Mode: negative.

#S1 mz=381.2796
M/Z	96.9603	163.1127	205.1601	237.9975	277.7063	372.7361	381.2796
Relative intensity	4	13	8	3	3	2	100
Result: Ion C26H37O2-, likely [M-H]- of C26H38O2; structure open. Estimated probability 0.90.
Structure candidates for C26H38O2 [M-H]-, most likely first: AO44B25, CCCC(c1cc(C(C)(C)C)c(O)cc1C)c1cc(C(C)(C)C)c(O)cc1C: 0.11; Cc1cc(Cc2cc(C(C)(C)CC(C)(C)C)ccc2O)c(O)c(C(C)(C)C)c1: 0.05; Cc1cc(Cc2cc(C(C)(C)C)c(O)c(C(C)(C)C)c2)c(O)c(C(C)(C)C)c1: 0.04; none of these: 0.80
Assigned peaks: m/z 163.1127 C11H15O-; m/z 205.1601 C14H21O-; m/z 381.2796 precursor

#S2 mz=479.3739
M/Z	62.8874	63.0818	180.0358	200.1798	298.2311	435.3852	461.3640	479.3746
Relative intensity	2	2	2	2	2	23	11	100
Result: Composition C29H51O5-; not identified further. Estimated probability 0.94.
Structure candidates for C29H52O5 [M-H]-, most likely first: CCC(CC(O)C(C)C1CCC2C3CC(O)C4(O)CC(O)CC(O)C4(C)C3CCC12C)C(C)C: 0.09; C=CCCCCCCCCCC(CCCCCCCCCCC(=O)C(C)(C)C)(C(=O)O)C(=O)O: 0.05; none of these: 0.86
Assigned peaks: m/z 435.3852 C28H51O3- (loss of CO2); m/z 461.3640 C29H49O4- (loss of H2O); m/z 479.3746 precursor

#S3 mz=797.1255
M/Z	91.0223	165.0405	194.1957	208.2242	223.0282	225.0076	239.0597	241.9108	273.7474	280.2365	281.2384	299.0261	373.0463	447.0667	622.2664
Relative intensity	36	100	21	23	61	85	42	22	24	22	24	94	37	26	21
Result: No confident match or formula.

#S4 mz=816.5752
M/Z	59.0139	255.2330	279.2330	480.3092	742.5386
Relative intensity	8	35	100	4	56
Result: Lipid: PC 16:0_18:2 (C42H80NO8P, [M+CH3COO]-).
Assigned peaks: m/z 59.0139 C2H3O2-; m/z 255.2330 C16H31O2-; m/z 279.2330 C18H31O2-; m/z 742.5386 C41H77NO8P- (loss of C3H6O2)

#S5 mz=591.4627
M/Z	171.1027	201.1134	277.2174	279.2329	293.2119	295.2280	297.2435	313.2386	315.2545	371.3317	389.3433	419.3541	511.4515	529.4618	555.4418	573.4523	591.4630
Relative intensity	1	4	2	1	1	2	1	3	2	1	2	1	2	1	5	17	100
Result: Ion C36H63O6-, likely [M-H]- of C36H64O6; structure open. Likely class: Fatty Acyls. Estimated probability 0.99.
Assigned peaks: m/z 171.1027 C9H15O3-; m/z 201.1134 C10H17O4-; m/z 277.2174 C18H29O2-; m/z 295.2280 C18H31O3-; m/z 313.2386 C18H33O4-; m/z 315.2545 C18H35O4-; m/z 371.3317 C26H43O-; m/z 389.3433 C26H45O2-; m/z 511.4515 C35H59O2- (loss of CH4O4); m/z 529.4618 C35H61O3- (loss of CH2O3); m/z 555.4418 C36H59O4- (loss of 2 H2O); m/z 573.4523 C36H61O5- (loss of H2O); m/z 591.4630 precursor

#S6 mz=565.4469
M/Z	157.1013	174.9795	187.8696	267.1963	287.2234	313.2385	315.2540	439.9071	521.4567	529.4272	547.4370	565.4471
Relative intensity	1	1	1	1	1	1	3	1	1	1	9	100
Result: Ion C34H61O6-, likely [M-H]- of C34H62O6; structure open. Estimated probability 0.93.
Assigned peaks: m/z 267.1963 C16H27O3-; m/z 287.2234 C16H31O4-; m/z 313.2385 C18H33O4-; m/z 315.2540 C18H35O4-; m/z 521.4567 C33H61O4- (loss of CO2); m/z 529.4272 C34H57O4- (loss of 2 H2O); m/z 547.4370 C34H59O5- (loss of H2O); m/z 565.4471 precursor

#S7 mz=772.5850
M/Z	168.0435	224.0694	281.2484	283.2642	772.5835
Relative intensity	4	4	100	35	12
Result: Ion C43H83NO8P-, likely [M-H]- of C43H84NO8P; structure open. Likely class: Glycerophospholipids. Estimated probability 0.99.
Structure candidates for C43H84NO8P [M-H]-, most likely first: PE-NMe2(18:1(11Z)/18:0), CCCCCCC=CCCCCCCCCCC(=O)OCC(COP(=O)(O)OCCN(C)C)OC(=O)CCCCCCCCCCCCCCCCC: 0.07; CCCCCCCCC=CCCCCCCCC(=O)OC(COC(=O)CCCCCCCCCCCCCCCCC)COP(=O)([O-])OC[N+](C)(C)C: 0.04; none of these: 0.89
Assigned peaks: m/z 168.0435 C4H11NO4P-; m/z 224.0694 C7H15NO5P-; m/z 281.2484 C18H33O2-; m/z 283.2642 C18H35O2-; m/z 772.5835 precursor

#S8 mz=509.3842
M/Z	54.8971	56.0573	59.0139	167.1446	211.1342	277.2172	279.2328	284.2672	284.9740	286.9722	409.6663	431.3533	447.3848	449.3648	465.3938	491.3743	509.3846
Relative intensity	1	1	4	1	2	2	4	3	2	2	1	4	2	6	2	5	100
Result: Composition C30H53O6-; not identified further. Estimated probability 0.97.
Assigned peaks: m/z 59.0139 C2H3O2-; m/z 167.1446 C11H19O-; m/z 211.1342 C12H19O3-; m/z 277.2172 C18H29O2-; m/z 279.2328 C18H31O2-; m/z 431.3533 C28H47O3- (loss of C2H6O3); m/z 447.3848 C29H51O3- (loss of CH2O3); m/z 449.3648 C28H49O4- (loss of C2H4O2); m/z 465.3938 C29H53O4- (loss of CO2); m/z 491.3743 C30H51O5- (loss of H2O); m/z 509.3846 precursor

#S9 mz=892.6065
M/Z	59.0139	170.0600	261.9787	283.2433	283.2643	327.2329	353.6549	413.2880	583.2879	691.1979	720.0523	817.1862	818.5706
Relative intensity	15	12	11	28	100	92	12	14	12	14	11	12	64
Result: Lipid: PC 18:0_22:6 (C48H84NO8P, [M+CH3COO]-).
Assigned peaks: m/z 59.0139 C2H3O2-; m/z 283.2433 C21H31-; m/z 283.2643 C18H35O2-; m/z 327.2329 C22H31O2-; m/z 818.5706 C47H81NO8P- (loss of C3H6O2)

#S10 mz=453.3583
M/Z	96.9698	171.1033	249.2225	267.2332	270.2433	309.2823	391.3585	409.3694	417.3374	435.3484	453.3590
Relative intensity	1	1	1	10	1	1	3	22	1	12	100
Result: Ion C27H49O5-, likely [M-H]- of C27H50O5; structure open. Estimated probability 0.99.
Assigned peaks: m/z 249.2225 C17H29O-; m/z 267.2332 C17H31O2-; m/z 391.3585 C26H47O2- (loss of CH2O3); m/z 409.3694 C26H49O3- (loss of CO2); m/z 417.3374 C27H45O3- (loss of 2 H2O); m/z 435.3484 C27H47O4- (loss of H2O); m/z 453.3590 precursor

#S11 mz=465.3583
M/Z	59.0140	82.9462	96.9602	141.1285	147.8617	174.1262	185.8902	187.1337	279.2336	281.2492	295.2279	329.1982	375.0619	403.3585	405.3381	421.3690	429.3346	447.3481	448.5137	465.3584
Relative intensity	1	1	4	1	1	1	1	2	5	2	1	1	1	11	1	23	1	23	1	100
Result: Ion C28H49O5-, likely [M-H]- of C28H50O5; structure open. Estimated probability 0.94.
Assigned peaks: m/z 59.0140 C2H3O2-; m/z 141.1285 C9H17O-; m/z 187.1337 C10H19O3-; m/z 279.2336 C18H31O2-; m/z 281.2492 C18H33O2-; m/z 295.2279 C18H31O3-; m/z 403.3585 C27H47O2- (loss of CH2O3); m/z 405.3381 C26H45O3- (loss of C2H4O2); m/z 421.3690 C27H49O3- (loss of CO2); m/z 447.3481 C28H47O4- (loss of H2O); m/z 465.3584 precursor

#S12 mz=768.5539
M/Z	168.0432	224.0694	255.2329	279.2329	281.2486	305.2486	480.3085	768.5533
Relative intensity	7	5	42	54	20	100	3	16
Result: [M-H]- of PE 38:3, C43H80NO8P. Estimated probability 0.97.
Assigned peaks: m/z 168.0432 C4H11NO4P-; m/z 224.0694 C7H15NO5P-; m/z 255.2329 C16H31O2-; m/z 279.2329 C18H31O2-; m/z 281.2486 C18H33O2-; m/z 305.2486 C20H33O2-; m/z 768.5533 precursor

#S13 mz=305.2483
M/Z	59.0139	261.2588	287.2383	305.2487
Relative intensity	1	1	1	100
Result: Composition C20H33O2-; not identified further. Likely class: Fatty Acyls. May be an in-source fragment. Estimated probability 1.00.
Assigned peaks: m/z 59.0139 C2H3O2-; m/z 261.2588 C19H33- (loss of CO2); m/z 287.2383 C20H31O- (loss of H2O); m/z 305.2487 precursor

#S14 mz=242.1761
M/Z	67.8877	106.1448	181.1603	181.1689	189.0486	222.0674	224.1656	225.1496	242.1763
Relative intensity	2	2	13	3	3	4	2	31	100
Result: Composition C13H24NO3-; not identified further. Estimated probability 0.90.
Structure candidates for C13H25NO3 [M-H]-, most likely first: 2-amino-4-oxotridecanoic acid, CCCCCCCCCC(=O)CC(N)C(=O)O: 0.20; 2-amino-8-oxotridecanoic acid, CCCCCC(=O)CCCCCC(N)C(=O)O: 0.04; none of these: 0.76
Assigned peaks: m/z 181.1603 C12H21O- (loss of CH3NO2); m/z 224.1656 C13H22NO2- (loss of H2O); m/z 225.1496 C13H21O3- (loss of NH3); m/z 242.1763 precursor

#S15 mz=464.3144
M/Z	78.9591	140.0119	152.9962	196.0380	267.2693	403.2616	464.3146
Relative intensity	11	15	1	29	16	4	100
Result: Composition C23H47NO6P-; not identified further. Likely class: Glycerophospholipids. Estimated probability 1.00.
Assigned peaks: m/z 78.9591 O3P-; m/z 140.0119 C2H7NO4P-; m/z 152.9962 C3H6O5P-; m/z 196.0380 C5H11NO5P-; m/z 267.2693 C18H35O-; m/z 403.2616 C21H40O5P- (loss of C2H7NO); m/z 464.3146 precursor

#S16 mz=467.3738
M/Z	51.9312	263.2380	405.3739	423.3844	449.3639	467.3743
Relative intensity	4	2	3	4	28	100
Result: Ion C28H51O5-, likely [M-H]- of C28H52O5; structure open. Estimated probability 0.99.
Assigned peaks: m/z 263.2380 C18H31O-; m/z 405.3739 C27H49O2- (loss of CH2O3); m/z 423.3844 C27H51O3- (loss of CO2); m/z 449.3639 C28H49O4- (loss of H2O); m/z 467.3743 precursor

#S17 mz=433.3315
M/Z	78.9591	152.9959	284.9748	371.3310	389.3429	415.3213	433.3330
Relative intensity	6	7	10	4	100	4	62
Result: Ion C27H45O4-, likely [M-H]- of C27H46O4; structure open. Estimated probability 0.96.
Assigned peaks: m/z 389.3429 C26H45O2- (loss of CO2); m/z 415.3213 C27H43O3- (loss of H2O); m/z 433.3330 precursor

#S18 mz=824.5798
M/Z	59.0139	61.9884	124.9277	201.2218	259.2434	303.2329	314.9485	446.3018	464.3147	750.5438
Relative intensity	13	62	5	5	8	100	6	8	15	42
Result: Composition C46H83NO9P-; not identified further. Likely class: Glycerophospholipids. Estimated probability 1.00.
Assigned peaks: m/z 59.0139 C2H3O2-; m/z 201.2218 C13H29O-; m/z 259.2434 C19H31-; m/z 303.2329 C20H31O2-; m/z 464.3147 C23H47NO6P-; m/z 750.5438 C43H77NO7P- (loss of C3H6O2)

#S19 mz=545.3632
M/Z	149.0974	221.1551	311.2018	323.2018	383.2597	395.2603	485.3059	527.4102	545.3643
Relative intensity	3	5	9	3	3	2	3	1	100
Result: Best ion formula, uncertain: C36H49O4-. Estimated probability 0.81.
Assigned peaks: m/z 149.0974 C10H13O-; m/z 221.1551 C14H21O2-; m/z 311.2018 C21H27O2-; m/z 323.2018 C22H27O2-; m/z 383.2597 C25H35O3-; m/z 395.2603 C26H35O3-; m/z 485.3059 C33H41O3- (loss of C3H8O); m/z 545.3643 precursor

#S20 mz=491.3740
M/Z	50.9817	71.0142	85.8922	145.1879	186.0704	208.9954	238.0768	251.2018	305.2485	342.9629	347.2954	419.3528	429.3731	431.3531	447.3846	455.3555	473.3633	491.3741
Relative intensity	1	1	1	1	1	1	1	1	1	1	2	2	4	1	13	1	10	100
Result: Ion C30H51O5-, likely [M-H]- of C30H52O5; structure open. Estimated probability 0.99.
Structure candidates for C30H52O5 [M-H]-, most likely first: CCCCCCC1(O)CC2CC(O)CCC2(C)C2CC(O)C3(C)C(C(C)CCC(=O)O)CCC3C21: 0.20; CC(CCCC(C)(C)O)C1CCC2(C)C1(C)CCC13OC21CCC(C(C)(C)O)C3(C)CCC(=O)O: 0.09; CCCCC1(O)C(CC)C2CC(O)CCC2(C)C2CC(O)C3(C)C(C(C)CCC(=O)O)CCC3C21: 0.06; none of these: 0.65
Assigned peaks: m/z 71.0142 C3H3O2-; m/z 251.2018 C16H27O2-; m/z 305.2485 C20H33O2-; m/z 347.2954 C23H39O2-; m/z 419.3528 C27H47O3- (loss of C3H4O2); m/z 429.3731 C29H49O2- (loss of CH2O3); m/z 431.3531 C28H47O3- (loss of C2H4O2); m/z 447.3846 C29H51O3- (loss of CO2); m/z 473.3633 C30H49O4- (loss of H2O); m/z 491.3741 precursor

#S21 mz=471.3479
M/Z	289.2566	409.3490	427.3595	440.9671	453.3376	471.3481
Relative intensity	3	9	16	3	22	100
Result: Ion C30H47O4-, likely [M-H]- of C30H48O4; structure open. Estimated probability 0.94.
Structure candidates for C30H48O4 [M-H]-, most likely first: Hederagenin, CC1(C)CCC2(C(=O)O)CCC3(C)C(=CCC4C5(C)CCC(O)C(C)(CO)C5CCC43C)C2C1: 0.14; none of these: 0.86
Assigned peaks: m/z 409.3490 C29H45O- (loss of CH2O3); m/z 427.3595 C29H47O2- (loss of CO2); m/z 453.3376 C30H45O3- (loss of H2O); m/z 471.3481 precursor

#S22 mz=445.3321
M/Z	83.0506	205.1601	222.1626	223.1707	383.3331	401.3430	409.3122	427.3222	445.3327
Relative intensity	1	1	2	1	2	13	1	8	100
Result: Composition C28H45O4-; not identified further. Estimated probability 0.99.
Assigned peaks: m/z 83.0506 C5H7O-; m/z 205.1601 C14H21O-; m/z 222.1626 C14H22O2-•; m/z 223.1707 C14H23O2-; m/z 383.3331 C27H43O- (loss of CH2O3); m/z 401.3430 C27H45O2- (loss of CO2); m/z 409.3122 C28H41O2- (loss of 2 H2O); m/z 427.3222 C28H43O3- (loss of H2O); m/z 445.3327 precursor
